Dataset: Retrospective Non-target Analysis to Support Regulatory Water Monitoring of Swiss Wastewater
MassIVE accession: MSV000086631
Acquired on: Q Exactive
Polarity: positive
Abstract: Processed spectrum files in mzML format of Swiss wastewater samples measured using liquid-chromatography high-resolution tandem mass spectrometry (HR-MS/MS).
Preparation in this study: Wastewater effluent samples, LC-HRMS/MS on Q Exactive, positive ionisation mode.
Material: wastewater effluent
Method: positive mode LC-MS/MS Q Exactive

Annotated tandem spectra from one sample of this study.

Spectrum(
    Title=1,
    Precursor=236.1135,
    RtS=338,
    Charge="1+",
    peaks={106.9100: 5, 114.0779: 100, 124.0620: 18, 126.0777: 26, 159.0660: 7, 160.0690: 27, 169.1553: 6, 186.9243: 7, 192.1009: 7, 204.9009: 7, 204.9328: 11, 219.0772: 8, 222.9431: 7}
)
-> No confident match or formula.

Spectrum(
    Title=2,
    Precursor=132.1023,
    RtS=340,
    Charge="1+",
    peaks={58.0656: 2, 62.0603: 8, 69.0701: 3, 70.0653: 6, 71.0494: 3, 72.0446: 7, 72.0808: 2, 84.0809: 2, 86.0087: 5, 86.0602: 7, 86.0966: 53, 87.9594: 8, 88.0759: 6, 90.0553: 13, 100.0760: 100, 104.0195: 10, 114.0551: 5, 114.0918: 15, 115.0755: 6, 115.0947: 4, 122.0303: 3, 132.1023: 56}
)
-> Likely formula C6H13NO2 ([M+H]+, ion C6H14NO2+). Confidence 0.99.
Annotated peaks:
m/z 62.0603 C2H8NO+ (C4H6O lost)
m/z 70.0653 C4H8N+ (C2H6O2 lost)
m/z 72.0446 C3H6NO+ (C3H8O lost)
m/z 86.0602 C4H8NO+ (C2H6O lost)
m/z 86.0966 C5H12N+ (CH2O2 lost)
m/z 88.0759 C4H10NO+ (C2H4O lost)
m/z 90.0553 C3H8NO2+ (C3H6 lost)
m/z 100.0760 C5H10NO+ (CH4O lost)
m/z 114.0918 C6H12NO+ (H2O lost)
m/z 115.0755 C6H11O2+ (NH3 lost)
m/z 132.1023 C6H14NO2+ precursor
Candidates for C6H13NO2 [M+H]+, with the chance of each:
Leucine, CC(C)CC(N)C(=O)O 13%
NAE 4:0, CCCC(=O)NCCO 5%
N-(2-hydroxyethyl)-2-methylpropanamide, CC(C)C(=O)NCCO 3%
none of these 79%

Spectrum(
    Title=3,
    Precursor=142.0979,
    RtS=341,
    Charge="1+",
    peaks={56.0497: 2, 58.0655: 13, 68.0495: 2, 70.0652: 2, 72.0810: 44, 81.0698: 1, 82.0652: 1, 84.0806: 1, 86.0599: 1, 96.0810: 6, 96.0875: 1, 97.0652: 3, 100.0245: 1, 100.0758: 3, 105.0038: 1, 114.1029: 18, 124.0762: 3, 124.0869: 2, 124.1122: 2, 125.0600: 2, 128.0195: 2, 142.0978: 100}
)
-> The ion is C6H12N3O+. May be an in-source fragment. Confidence 1.00.
Annotated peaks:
m/z 58.0655 C3H8N+ (C3H4N2O lost)
m/z 70.0652 C4H8N+ (C2H4N2O lost)
m/z 72.0810 C4H10N+ (C2H2N2O lost)
m/z 100.0758 C5H10NO+ (CH2N2 lost)
m/z 114.1029 C5H12N3+ (CO lost)
m/z 142.0978 C6H12N3O+ precursor

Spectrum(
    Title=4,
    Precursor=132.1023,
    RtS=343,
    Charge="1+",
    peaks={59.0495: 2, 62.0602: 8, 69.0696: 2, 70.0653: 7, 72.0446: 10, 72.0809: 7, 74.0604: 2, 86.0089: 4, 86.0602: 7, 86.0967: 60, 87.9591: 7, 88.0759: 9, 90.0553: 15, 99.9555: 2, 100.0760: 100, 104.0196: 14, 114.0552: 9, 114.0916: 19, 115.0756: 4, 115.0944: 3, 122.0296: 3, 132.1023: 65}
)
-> Likely formula C6H13NO2 ([M+H]+, ion C6H14NO2+). Confidence 0.99.
Annotated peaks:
m/z 62.0602 C2H8NO+ (C4H6O lost)
m/z 70.0653 C4H8N+ (C2H6O2 lost)
m/z 72.0446 C3H6NO+ (C3H8O lost)
m/z 72.0809 C4H10N+ (C2H4O2 lost)
m/z 86.0602 C4H8NO+ (C2H6O lost)
m/z 86.0967 C5H12N+ (CH2O2 lost)
m/z 88.0759 C4H10NO+ (C2H4O lost)
m/z 90.0553 C3H8NO2+ (C3H6 lost)
m/z 100.0760 C5H10NO+ (CH4O lost)
m/z 114.0916 C6H12NO+ (H2O lost)
m/z 132.1023 C6H14NO2+ precursor
Candidates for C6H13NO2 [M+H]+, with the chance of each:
Leucine, CC(C)CC(N)C(=O)O 13%
NAE 4:0, CCCC(=O)NCCO 5%
N-(2-hydroxyethyl)-2-methylpropanamide, CC(C)C(=O)NCCO 3%
none of these 79%

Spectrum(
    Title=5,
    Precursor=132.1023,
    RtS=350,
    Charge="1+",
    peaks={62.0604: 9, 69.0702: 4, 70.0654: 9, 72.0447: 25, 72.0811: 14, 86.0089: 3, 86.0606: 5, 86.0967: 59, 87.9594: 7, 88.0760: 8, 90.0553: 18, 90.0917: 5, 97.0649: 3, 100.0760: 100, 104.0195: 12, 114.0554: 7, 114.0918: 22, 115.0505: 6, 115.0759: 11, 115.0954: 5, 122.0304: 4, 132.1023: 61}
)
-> Likely formula C6H13NO2 ([M+H]+, ion C6H14NO2+). Confidence 0.99.
Annotated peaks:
m/z 62.0604 C2H8NO+ (C4H6O lost)
m/z 69.0702 C5H9+ (CH5NO2 lost)
m/z 70.0654 C4H8N+ (C2H6O2 lost)
m/z 72.0447 C3H6NO+ (C3H8O lost)
m/z 72.0811 C4H10N+ (C2H4O2 lost)
m/z 86.0606 C4H8NO+ (C2H6O lost)
m/z 86.0967 C5H12N+ (CH2O2 lost)
m/z 88.0760 C4H10NO+ (C2H4O lost)
m/z 90.0553 C3H8NO2+ (C3H6 lost)
m/z 90.0917 C4H12NO+ (C2H2O lost)
m/z 100.0760 C5H10NO+ (CH4O lost)
m/z 114.0918 C6H12NO+ (H2O lost)
m/z 115.0759 C6H11O2+ (NH3 lost)
m/z 132.1023 C6H14NO2+ precursor
Candidates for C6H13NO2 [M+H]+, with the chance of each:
Leucine, CC(C)CC(N)C(=O)O 13%
NAE 4:0, CCCC(=O)NCCO 5%
N-(2-hydroxyethyl)-2-methylpropanamide, CC(C)C(=O)NCCO 3%
none of these 79%

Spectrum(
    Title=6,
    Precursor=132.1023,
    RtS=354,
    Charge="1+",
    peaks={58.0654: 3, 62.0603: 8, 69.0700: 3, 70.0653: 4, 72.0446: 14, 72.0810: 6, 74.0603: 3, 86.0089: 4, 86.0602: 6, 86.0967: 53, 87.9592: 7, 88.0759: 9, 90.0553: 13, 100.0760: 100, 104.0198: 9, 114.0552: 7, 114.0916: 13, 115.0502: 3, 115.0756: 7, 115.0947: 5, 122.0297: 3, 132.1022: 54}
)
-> Likely formula C6H13NO2 ([M+H]+, ion C6H14NO2+). Confidence 0.99.
Annotated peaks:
m/z 62.0603 C2H8NO+ (C4H6O lost)
m/z 72.0446 C3H6NO+ (C3H8O lost)
m/z 72.0810 C4H10N+ (C2H4O2 lost)
m/z 86.0602 C4H8NO+ (C2H6O lost)
m/z 86.0967 C5H12N+ (CH2O2 lost)
m/z 88.0759 C4H10NO+ (C2H4O lost)
m/z 90.0553 C3H8NO2+ (C3H6 lost)
m/z 100.0760 C5H10NO+ (CH4O lost)
m/z 114.0916 C6H12NO+ (H2O lost)
m/z 115.0756 C6H11O2+ (NH3 lost)
m/z 132.1022 C6H14NO2+ precursor
Candidates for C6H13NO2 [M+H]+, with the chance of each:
Leucine, CC(C)CC(N)C(=O)O 13%
NAE 4:0, CCCC(=O)NCCO 5%
N-(2-hydroxyethyl)-2-methylpropanamide, CC(C)C(=O)NCCO 3%
none of these 79%

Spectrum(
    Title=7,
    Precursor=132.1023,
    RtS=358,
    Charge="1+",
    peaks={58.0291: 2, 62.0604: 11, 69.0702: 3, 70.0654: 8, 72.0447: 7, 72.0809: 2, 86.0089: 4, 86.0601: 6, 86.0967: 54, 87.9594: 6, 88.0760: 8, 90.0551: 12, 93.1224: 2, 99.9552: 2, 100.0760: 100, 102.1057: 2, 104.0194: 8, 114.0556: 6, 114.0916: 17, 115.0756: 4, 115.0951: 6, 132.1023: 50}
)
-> Likely formula C6H13NO2 ([M+H]+, ion C6H14NO2+). Confidence 0.99.
Annotated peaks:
m/z 62.0604 C2H8NO+ (C4H6O lost)
m/z 70.0654 C4H8N+ (C2H6O2 lost)
m/z 72.0447 C3H6NO+ (C3H8O lost)
m/z 86.0601 C4H8NO+ (C2H6O lost)
m/z 86.0967 C5H12N+ (CH2O2 lost)
m/z 88.0760 C4H10NO+ (C2H4O lost)
m/z 90.0551 C3H8NO2+ (C3H6 lost)
m/z 100.0760 C5H10NO+ (CH4O lost)
m/z 114.0916 C6H12NO+ (H2O lost)
m/z 132.1023 C6H14NO2+ precursor
Candidates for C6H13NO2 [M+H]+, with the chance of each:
Leucine, CC(C)CC(N)C(=O)O 13%
NAE 4:0, CCCC(=O)NCCO 5%
N-(2-hydroxyethyl)-2-methylpropanamide, CC(C)C(=O)NCCO 3%
none of these 79%

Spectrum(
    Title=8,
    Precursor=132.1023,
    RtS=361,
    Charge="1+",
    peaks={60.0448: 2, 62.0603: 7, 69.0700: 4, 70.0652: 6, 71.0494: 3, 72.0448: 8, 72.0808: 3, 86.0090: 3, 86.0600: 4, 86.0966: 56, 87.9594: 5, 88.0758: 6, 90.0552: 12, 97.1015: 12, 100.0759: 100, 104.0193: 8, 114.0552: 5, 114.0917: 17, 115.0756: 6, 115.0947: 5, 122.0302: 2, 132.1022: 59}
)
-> Likely formula C6H13NO2 ([M+H]+, ion C6H14NO2+). Confidence 0.99.
Annotated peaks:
m/z 62.0603 C2H8NO+ (C4H6O lost)
m/z 70.0652 C4H8N+ (C2H6O2 lost)
m/z 72.0448 C3H6NO+ (C3H8O lost)
m/z 86.0600 C4H8NO+ (C2H6O lost)
m/z 86.0966 C5H12N+ (CH2O2 lost)
m/z 88.0758 C4H10NO+ (C2H4O lost)
m/z 90.0552 C3H8NO2+ (C3H6 lost)
m/z 100.0759 C5H10NO+ (CH4O lost)
m/z 114.0917 C6H12NO+ (H2O lost)
m/z 115.0756 C6H11O2+ (NH3 lost)
m/z 132.1022 C6H14NO2+ precursor
Candidates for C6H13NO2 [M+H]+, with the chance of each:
Leucine, CC(C)CC(N)C(=O)O 13%
NAE 4:0, CCCC(=O)NCCO 5%
N-(2-hydroxyethyl)-2-methylpropanamide, CC(C)C(=O)NCCO 3%
none of these 79%

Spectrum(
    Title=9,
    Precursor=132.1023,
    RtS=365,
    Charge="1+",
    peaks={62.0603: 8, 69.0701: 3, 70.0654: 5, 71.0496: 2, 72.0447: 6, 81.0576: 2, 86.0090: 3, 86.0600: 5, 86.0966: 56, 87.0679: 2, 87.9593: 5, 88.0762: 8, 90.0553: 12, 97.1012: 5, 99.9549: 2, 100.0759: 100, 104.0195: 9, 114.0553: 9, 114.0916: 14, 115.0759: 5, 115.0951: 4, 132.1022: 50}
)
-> Likely formula C6H13NO2 ([M+H]+, ion C6H14NO2+). Confidence 0.99.
Annotated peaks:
m/z 62.0603 C2H8NO+ (C4H6O lost)
m/z 70.0654 C4H8N+ (C2H6O2 lost)
m/z 72.0447 C3H6NO+ (C3H8O lost)
m/z 86.0600 C4H8NO+ (C2H6O lost)
m/z 86.0966 C5H12N+ (CH2O2 lost)
m/z 88.0762 C4H10NO+ (C2H4O lost)
m/z 90.0553 C3H8NO2+ (C3H6 lost)
m/z 100.0759 C5H10NO+ (CH4O lost)
m/z 114.0916 C6H12NO+ (H2O lost)
m/z 115.0759 C6H11O2+ (NH3 lost)
m/z 132.1022 C6H14NO2+ precursor
Candidates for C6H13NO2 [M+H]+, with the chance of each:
Leucine, CC(C)CC(N)C(=O)O 13%
NAE 4:0, CCCC(=O)NCCO 5%
N-(2-hydroxyethyl)-2-methylpropanamide, CC(C)C(=O)NCCO 3%
none of these 79%

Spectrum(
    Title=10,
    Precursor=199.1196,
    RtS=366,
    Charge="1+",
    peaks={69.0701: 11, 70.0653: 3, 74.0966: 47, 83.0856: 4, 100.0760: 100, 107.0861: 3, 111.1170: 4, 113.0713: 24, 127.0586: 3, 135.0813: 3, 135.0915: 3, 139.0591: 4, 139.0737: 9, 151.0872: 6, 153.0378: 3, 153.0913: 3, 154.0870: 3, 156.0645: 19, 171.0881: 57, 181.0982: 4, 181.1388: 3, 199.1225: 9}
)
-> The ion is C8H15N4O2+. Confidence 0.95.
Annotated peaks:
m/z 69.0701 C5H9+ (C3H6N4O2 lost)
m/z 74.0966 C4H12N+ (C4H3N3O2 lost)
m/z 83.0856 C6H11+ (C2H4N4O2 lost)
m/z 100.0760 C5H10NO+ (C3H5N3O lost)
m/z 113.0713 C5H9N2O+ (C3H6N2O lost)
m/z 156.0645 C5H8N4O2+•
m/z 171.0881 C6H11N4O2+ (C2H4 lost)

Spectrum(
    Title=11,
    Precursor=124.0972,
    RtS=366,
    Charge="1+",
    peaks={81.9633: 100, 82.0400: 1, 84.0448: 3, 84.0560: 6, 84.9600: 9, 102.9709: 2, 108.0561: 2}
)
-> No annotation.

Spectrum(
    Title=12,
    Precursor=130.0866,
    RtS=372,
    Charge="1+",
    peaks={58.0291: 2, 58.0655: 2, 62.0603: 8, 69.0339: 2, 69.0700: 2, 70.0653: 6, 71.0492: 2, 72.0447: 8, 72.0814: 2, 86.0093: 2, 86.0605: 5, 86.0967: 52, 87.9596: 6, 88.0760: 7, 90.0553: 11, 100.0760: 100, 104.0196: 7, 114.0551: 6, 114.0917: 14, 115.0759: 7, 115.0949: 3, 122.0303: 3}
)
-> Likely formula C6H11NO2 ([M+H]+, ion C6H12NO2+). Confidence 0.92.
Annotated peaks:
m/z 62.0603 C2H8NO+ (C4H4O lost)
m/z 70.0653 C4H8N+ (C2H4O2 lost)
m/z 72.0447 C3H6NO+ (C3H6O lost)
m/z 86.0605 C4H8NO+ (C2H4O lost)
m/z 86.0967 C5H12N+ (CO2 lost)
m/z 88.0760 C4H10NO+ (C2H2O lost)
m/z 90.0553 C3H8NO2+ (C3H4 lost)
m/z 100.0760 C5H10NO+ (CH2O lost)
m/z 114.0551 C5H8NO2+ (CH4 lost)
